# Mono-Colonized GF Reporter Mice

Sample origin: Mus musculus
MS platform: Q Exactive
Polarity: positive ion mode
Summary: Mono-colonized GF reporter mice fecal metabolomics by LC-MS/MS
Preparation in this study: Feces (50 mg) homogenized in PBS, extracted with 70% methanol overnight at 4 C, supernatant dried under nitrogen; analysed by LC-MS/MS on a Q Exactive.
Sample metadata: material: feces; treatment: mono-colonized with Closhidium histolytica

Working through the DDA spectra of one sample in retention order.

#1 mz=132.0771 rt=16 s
- S, above 50% of base peak: 90.055 [C3H8NO2+ (CH2N2 lost)]; 132.077 [C4H10N3O2+ precursor]
- M, 15-50%: 74.024 [C2H4NO2+ (C2H6N2 lost)]
- W, below 15%: 61.011; 87.026; 87.055 [C3H7N2O+ (CH3NO lost)]; 88.039 [C3H6NO2+ (CH4N2 lost)]; 91.058; 102.091; 114.066
Result: Composition C4H10N3O2+; not identified further. Likely class: Carboxylic acids and derivatives.

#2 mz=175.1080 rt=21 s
- S, above 50% of base peak: 72.081 [C4H10N+]; 118.086 [C5H12NO2+ (C2H3NO lost)]; 129.103 [C6H13N2O+ (CH2O2 lost)]
- M, 15-50%: 60.056; 70.065 [C4H8N+]; 116.071 [C5H10NO2+ (C2H5NO lost)]
- W, below 15%: 73.084; 84.045; 86.097; 112.087; 119.090; 130.050; 130.098; 130.106; 157.061; 157.108; 158.060; 158.093
Result: Ion C7H15N2O3+, likely [M+H]+ of C7H14N2O3; structure open. Likely class: Carboxylic acids and derivatives.
Ranked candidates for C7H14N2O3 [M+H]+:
  Gly-Val, CC(C)C(NC(=O)CN)C(=O)O (0.50)
  none of these (0.50)

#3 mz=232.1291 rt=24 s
- S, above 50% of base peak: 72.081 [C4H10N+]; 118.086 [C5H12NO2+]; 187.108 [C8H15N2O3+ (CH3NO lost)]
- M, 15-50%: 70.029 [C3H4NO+]; 86.097 [C5H12N+]
- W, below 15%: 70.065 [C4H8N+]; 74.024 [C2H4NO2+]; 84.081 [C5H10N+]; 87.055 [C3H7N2O+]; 88.039 [C3H6NO2+]; 115.051 [C4H7N2O2+]; 127.087 [C6H11N2O+]; 128.071 [C6H10NO2+]; 129.103 [C6H13N2O+]; 141.103 [C7H13N2O+ (C2H5NO3 lost)]; 152.071 [C8H10NO2+ (CH8N2O2 lost)]; 173.093 [C7H13N2O3+ (C2H5NO lost)]; 215.103 [C9H15N2O4+ (NH3 lost)]
Result: Ion C9H18N3O4+, likely [M+H]+ of C9H17N3O4; structure open. Likely class: Carboxylic acids and derivatives.
Ranked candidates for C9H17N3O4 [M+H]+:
  Asn-Val, CC(C)C(NC(=O)C(N)CC(N)=O)C(=O)O (0.26)
  none of these (0.74)

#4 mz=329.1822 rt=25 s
- S, above 50% of base peak: 72.081 [C4H10N+]; 116.071 [C5H10NO2+]
- M, 15-50%: 70.065 [C4H8N+]; 84.081 [C5H10N+]; 86.097 [C5H12N+]; 130.050 [C5H8NO3+]; 147.077 [C5H11N2O3+]; 157.134 [C8H17N2O+]; 169.097 [C8H13N2O2+]; 214.119 [C9H16N3O3+]
- W, below 15%: 84.045 [C4H6NO+]; 112.076 [C6H10NO+]; 130.087 [C6H12NO2+]; 140.071 [C7H10NO2+]; 143.118 [C7H15N2O+]; 196.061 [C9H10NO4+]; 197.092 [C9H13N2O3+]; 231.098 [C9H15N2O5+ (C5H10N2 lost)]
Result: Ion C14H25N4O5+, likely [M+H]+ of C14H24N4O5; structure open.
Ranked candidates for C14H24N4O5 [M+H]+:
  Val-Asn-Pro, CC(C)C(N)C(=O)NC(CC(N)=O)C(=O)N1CCCC1C(=O)O (0.47)
  none of these (0.53)

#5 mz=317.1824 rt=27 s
- S, above 50% of base peak: 72.081 [C4H10N+]; 86.097 [C5H12N+]
- M, 15-50%: 130.050 [C5H8NO3+]; 143.118 [C7H15N2O+]; 147.077 [C5H11N2O3+]; 171.149 [C9H19N2O+]; 205.082 [C7H13N2O5+]
- W, below 15%: 84.045 [C4H6NO+]; 84.081 [C5H10N+]; 90.055 [C3H8NO2+]; 129.103 [C6H13N2O+]; 147.113 [C6H15N2O2+]; 171.113 [C8H15N2O2+]; 185.165 [C10H21N2O+]; 189.124 [C8H17N2O3+]; 199.145 [C10H19N2O2+]; 201.124 [C9H17N2O3+]; 229.118 [C10H17N2O4+ (C3H8N2O lost)]
Result: Ion C13H25N4O5+, likely [M+H]+ of C13H24N4O5; structure open.

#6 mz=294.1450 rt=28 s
- S, above 50% of base peak: 120.081 [C8H10N+]; 147.077 [C5H11N2O3+]
- M, 15-50%: 70.066; 84.081 [C5H10N+]; 86.097 [C5H12N+]; 129.103 [C6H13N2O+]; 130.050 [C5H8NO3+]; 294.145 [C14H20N3O4+ precursor]
- W, below 15%: 72.081; 84.044 [C4H6NO+]; 110.071; 130.087 [C6H12NO2+]; 136.076; 147.113 [C6H15N2O2+]; 165.055; 165.103 [C9H13N2O+]; 182.082; 277.119 [C14H17N2O4+ (NH3 lost)]
Result: C14H19N3O4, [M+H]+: Phe-Gln or an isomer (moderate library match). NC(=O)CCC(NC(=O)C(N)Cc1ccccc1)C(=O)O. (Organic acids and derivatives / Carboxylic acids and derivatives)

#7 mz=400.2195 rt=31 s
- S, above 50% of base peak: 70.065 [C4H8N+]; 187.108 [C8H15N2O3+]
- M, 15-50%: 72.081 [C4H10N+]; 86.096 [C5H12N+]; 186.124 [C8H16N3O2+]
- W, below 15%: 71.069; 84.045 [C4H6NO+]; 84.081 [C5H10N+]; 110.071 [C5H8N3+]; 116.071 [C5H10NO2+]; 120.081 [C8H10N+]; 127.087 [C6H11N2O+]; 147.077 [C5H11N2O3+]; 155.082 [C7H11N2O2+]; 169.097 [C8H13N2O2+]; 188.112; 244.129 [C10H18N3O4+]; 268.104 [C10H14N5O4+]
Result: Ion C17H30N5O6+, likely [M+H]+ of C17H29N5O6; structure open.
Ranked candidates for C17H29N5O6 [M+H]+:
  CC(NC(=O)C1CCCN1C(=O)C(NC(=O)C(N)CC(N)=O)C(C)C)C(=O)O (in silico) (0.18)
  none of these (0.82)

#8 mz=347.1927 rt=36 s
- S, above 50% of base peak: 86.097 [C5H12N+]
- M, 15-50%: 143.118 [C7H15N2O+]; 201.124 [C9H17N2O3+]
- W, below 15%: 60.045 [C2H6NO+]; 70.066 [C4H8N+]; 72.081 [C4H10N+]; 74.061 [C3H8NO+]; 84.045 [C4H6NO+]; 84.081; 88.040 [C3H6NO2+]; 102.055 [C4H8NO2+]; 120.066 [C4H10NO3+]; 130.050 [C5H8NO3+]; 159.077 [C6H11N2O3+]; 173.129 [C8H17N2O2+]; 177.088 [C6H13N2O4+]; 185.056 [C7H9N2O4+]; 329.182 [C14H25N4O5+ (H2O lost)]
Result: Ion C14H27N4O6+, likely [M+H]+ of C14H26N4O6; structure open. Likely class: Polypeptides.

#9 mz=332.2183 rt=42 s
- S, above 50% of base peak: 86.097 [C5H12N+]
- M, 15-50%: 72.081 [C4H10N+]; 185.165 [C10H21N2O+]
- W, below 15%: 70.066 [C4H8N+]; 84.081 [C5H10N+]; 87.100; 115.050 [C4H7N2O2+]; 130.050 [C5H8NO3+]; 130.066 [C9H8N+]; 132.102 [C6H14NO2+]; 157.061 [C6H9N2O3+]; 159.092 [C10H11N2+]; 170.060 [C11H8NO+]; 201.088 [C8H13N2O4+]; 203.067 [C7H11N2O5+]; 213.160 [C11H21N2O2+]; 215.139 [C10H19N2O3+]; 243.134 [C11H19N2O4+ (C4H11NO lost)]
Result: Ion C15H30N3O5+, likely [M+H]+ of C15H29N3O5; structure open.

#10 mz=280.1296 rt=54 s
- S, above 50% of base peak: 120.081 [C8H10N+]; 177.103 [C10H13N2O+]
- M, 15-50%: 200.071 [C12H10NO2+ (CH8N2O2 lost)]
- W, below 15%: 86.096 [C5H12N+]; 87.055 [C3H7N2O+]; 91.054 [C7H7+]; 121.084; 131.049 [C9H7O+]; 149.023 [C8H5O3+]; 166.087 [C9H12NO2+]; 175.087 [C10H11N2O+]; 178.106; 205.098 [C11H13N2O2+ (C2H5NO2 lost)]; 221.092 [C11H13N2O3+ (C2H5NO lost)]; 234.124 [C12H16N3O2+ (CH2O2 lost)]; 245.091; 246.076; 263.104 [C13H15N2O4+ (NH3 lost)]
Result: Tentative: asparaginyl-phenylalanine (C13H17N3O4, [M+H]+), OC(=O)C(Cc1ccccc1)NC(=O)C(N)CC(N)=O, or a close isomer. Compound class: Organic acids and derivatives / Carboxylic acids and derivatives.

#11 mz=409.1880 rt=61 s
- S, above 50% of base peak: 188.071 [C11H10NO2+]
- M, 15-50%: 146.060 [C9H8NO+]; 205.097 [C11H13N2O2+]
- W, below 15%: 84.081 [C5H10N+]; 86.097 [C5H12N+]; 120.081; 129.103; 159.092; 189.074
Result: Composition C22H25N4O4+; not identified further. Likely class: Indoles and derivatives.
Ranked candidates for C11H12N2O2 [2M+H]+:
  Tryptophan, NC(Cc1c[nH]c2ccccc12)C(=O)O (0.30)
  none of these (0.70)

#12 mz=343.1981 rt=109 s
- S, above 50% of base peak: 70.065 [C4H8N+]
- M, 15-50%: 86.097 [C5H12N+]; 229.155 [C11H21N2O3+]
- W, below 15%: 69.932; 71.069; 72.081 [C4H10N+]; 74.060 [C3H8NO+]; 89.060 [C4H9O2+]; 116.071 [C5H10NO2+]; 133.086 [C6H13O3+]; 156.808; 160.925; 183.150 [C10H19N2O+]; 185.093 [C8H13N2O3+]; 230.157; 230.852; 233.961; 235.743
Result: Ion C15H27N4O5+, likely [M+H]+ of C15H26N4O5; structure open. Likely class: Polypeptides.

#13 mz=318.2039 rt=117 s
- S, above 50% of base peak: 173.129 [C8H17N2O2+]
- M, 15-50%: 86.096 [C5H12N+]; 201.124 [C9H17N2O3+]
- W, below 15%: 60.045 [C2H6NO+]; 70.065 [C4H8N+]; 72.081 [C4H10N+]; 87.055 [C3H7N2O+]; 102.055 [C4H8NO2+]; 116.071 [C5H10NO2+]; 120.081 [C8H10N+]; 128.107 [C7H14NO+]; 132.102 [C6H14NO2+]; 141.067 [C6H9N2O2+]; 159.113 [C7H15N2O2+]; 174.132; 188.071; 245.092; 309.316
Result: Ion C14H28N3O5+, likely [M+H]+ of C14H27N3O5; structure open. Likely class: Carboxylic acids and derivatives.
Ranked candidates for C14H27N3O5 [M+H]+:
  Ser-Ile-Val, CCC(C)C(NC(=O)C(N)CO)C(=O)NC(C(=O)O)C(C)C (0.35)
  Ser-Leu-Val, CC(C)CC(NC(=O)C(N)CO)C(=O)NC(C(=O)O)C(C)C (0.11)
  none of these (0.54)

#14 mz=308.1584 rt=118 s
- S, above 50% of base peak: 211.106 [C8H16N2NaO3+ (C5H7NO lost)]; 308.158 [C13H23N3NaO4+ precursor]
- M, 15-50%: 70.065 [C4H8N+]; 86.097 [C5H12N+]; 138.053 [C5H9NNaO2+]
- W, below 15%: 66.066; 71.050 [C4H7O+]; 72.081 [C4H10N+]; 84.081 [C5H10N+]; 87.901; 91.889; 91.892; 115.076 [C6H11O2+]; 120.081 [C8H10N+]; 165.964; 197.046; 197.090 [C7H14N2NaO3+]; 212.109
Result: Ion C13H23N3NaO4+, likely [M+Na]+ of C13H23N3O4; structure open.

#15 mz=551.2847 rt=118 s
- S, above 50% of base peak: 120.081 [C8H10N+]
- W, below 15%: 52.916; 53.999; 70.065 [C4H8N+]; 84.081 [C5H10N+]; 86.097 [C5H12N+]; 110.072 [C5H8N3+]; 126.061; 129.102 [C6H13N2O+]; 130.086 [C6H12NO2+]; 147.113 [C6H15N2O2+]; 166.086 [C9H12NO2+]; 186.125 [C8H16N3O2+]; 204.135 [C8H18N3O3+]; 224.855; 291.166 [C11H23N4O5+]; 420.918; 551.283 [C25H39N6O8+ precursor]
Result: Ion C25H39N6O8+, likely [M+H]+ of C25H38N6O8; structure open. Likely class: Polypeptides.
Ranked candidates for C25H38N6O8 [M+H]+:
  CC(=O)NC(C)C(=O)NC(Cc1ccccc1)C(=O)NC(CO)C(=O)NCC(=O)NC(CCCCN)C(=O)O (in silico) (0.21)
  none of these (0.79)

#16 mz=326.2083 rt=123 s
- S, above 50% of base peak: 70.065 [C4H8N+]; 116.071 [C5H10NO2+]; 183.150 [C10H19N2O+]
- M, 15-50%: 86.096 [C5H12N+]; 120.081 [C8H10N+]; 211.144 [C11H19N2O2+]
- W, below 15%: 71.069; 72.081 [C4H10N+]; 84.081 [C5H10N+]; 89.060; 129.103 [C6H13N2O+]; 146.061 [C9H8NO+]; 159.842; 184.153; 185.165 [C10H21N2O+]; 188.071; 212.148; 229.155 [C11H21N2O3+ (C5H7NO lost)]
Result: Ion C16H28N3O4+, likely [M+H]+ of C16H27N3O4; structure open.
Ranked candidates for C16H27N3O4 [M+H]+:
  Pro-Ile-Pro, CCC(C)C(NC(=O)C1CCCN1)C(=O)N1CCCC1C(=O)O (0.39)
  Pro-Leu-Pro, CC(C)CC(NC(=O)C1CCCN1)C(=O)N1CCCC1C(=O)O (0.07)
  Ile-Pro-Pro, CCC(C)C(N)C(=O)N1CCCC1C(=O)N1CCCC1C(=O)O (0.04)
  none of these (0.50)

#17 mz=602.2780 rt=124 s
- S, above 50% of base peak: 70.065 [C4H8N+]; 229.155 [C11H21N2O3+]
- M, 15-50%: 86.096 [C5H12N+]; 127.087 [C6H11N2O+]
- W, below 15%: 84.081 [C5H10N+]; 116.071 [C5H10NO2+]; 125.060 [C7H9O2+]; 127.050 [C5H7N2O2+]; 141.103; 145.061 [C5H9N2O3+]; 155.082 [C7H11N2O2+]; 177.882; 230.158; 235.257; 286.176; 327.124; 359.162; 539.290
Result: Ion C24H40N7O11+, likely [M+H]+ of C24H39N7O11; structure open. Likely class: Polypeptides.

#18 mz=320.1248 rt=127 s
- S, above 50% of base peak: 86.097 [C5H12N+]; 188.071 [C11H10NO2+]
- M, 15-50%: 70.029 [C3H4NO+]; 70.066 [C4H8N+]; 72.081 [C4H10N+]; 84.081 [C5H10N+]; 120.081 [C8H10N+]; 143.046 [C5H7N2O3+]; 143.118; 146.060 [C9H8NO+]; 159.092 [C10H11N2+]; 205.097 [C11H13N2O2+]; 274.119 [C14H16N3O3+ (CH2O2 lost)]; 320.125 [C15H18N3O5+ precursor]
- W, below 15%: 110.072 [C5H8N3+]; 130.065 [C9H8N+]; 150.059; 158.084 [C10H10N2+•]
Result: Ion C15H18N3O5+, likely [M+H]+ of C15H17N3O5; structure open. Likely class: Carboxylic acids and derivatives.
Ranked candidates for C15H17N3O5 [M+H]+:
  aspartyltryptophan, NC(CC(=O)O)C(=O)NC(Cc1c[nH]c2ccccc12)C(=O)O (0.48)
  none of these (0.52)

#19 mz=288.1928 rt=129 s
- S, above 50% of base peak: 86.097 [C5H12N+]
- M, 15-50%: 72.081 [C4H10N+]; 129.103 [C6H13N2O+]; 132.102 [C6H14NO2+]; 143.118 [C7H15N2O+]
- W, below 15%: 70.029; 70.066 [C4H8N+]; 88.039 [C3H6NO2+]; 118.087 [C5H12NO2+]; 128.107; 130.050 [C5H8NO3+]; 144.122; 157.097; 158.045; 171.113 [C8H15N2O2+]; 201.124 [C9H17N2O3+ (C4H9NO lost)]; 225.124; 247.129
Result: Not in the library, but it fragments like Gly-Ile (CCC(C)C(N=C(O)CN)C(=O)O) offset by +99.0684 = +C5H9NO. That gives C13H25N3O4 ([M+H]+). Treat the relationship as a lead only.

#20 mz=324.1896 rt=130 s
- S, above 50% of base peak: 70.065 [C4H8N+]; 324.190 [C14H27N3NaO4+ precursor]
- M, 15-50%: 84.081 [C5H10N+]; 86.097 [C5H12N+]; 116.071 [C5H10NO2+]; 120.081 [C8H10N+]; 177.055 [C10H9O3+]; 183.150 [C10H19N2O+]; 211.144 [C11H19N2O2+]; 225.121 [C9H18N2NaO3+ (C5H9NO lost)]
- W, below 15%: 72.081 [C4H10N+]; 97.065 [C6H9O+]; 114.122; 129.103 [C6H13N2O+]; 140.069 [C5H11NNaO2+]; 211.105 [C8H16N2NaO3+]; 226.124; 228.264
Result: Ion C14H27N3NaO4+, likely [M+Na]+ of C14H27N3O4; structure open. This ion alone may not settle the call.
